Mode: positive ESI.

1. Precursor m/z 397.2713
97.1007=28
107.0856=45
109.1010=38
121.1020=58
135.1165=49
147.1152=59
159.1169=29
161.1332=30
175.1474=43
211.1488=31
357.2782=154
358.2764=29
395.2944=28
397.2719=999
The ion is C24H38NaO3+. RT = 5.2 min.
Fragment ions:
m/z 97.1007 C7H13+
m/z 107.0856 C8H11+
m/z 109.1010 C8H13+
m/z 121.1020 C9H13+
m/z 135.1165 C10H15+
m/z 159.1169 C12H15+
m/z 161.1332 C12H17+
m/z 175.1474 C13H19+
m/z 211.1488 C16H19+
m/z 397.2719 precursor

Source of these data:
Organism: Acinonyx jubatus
Mass spectrometer: maXis
Study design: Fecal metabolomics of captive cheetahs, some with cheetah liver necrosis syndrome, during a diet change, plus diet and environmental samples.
Sample metadata: health: healthy; material: feces
Dataset: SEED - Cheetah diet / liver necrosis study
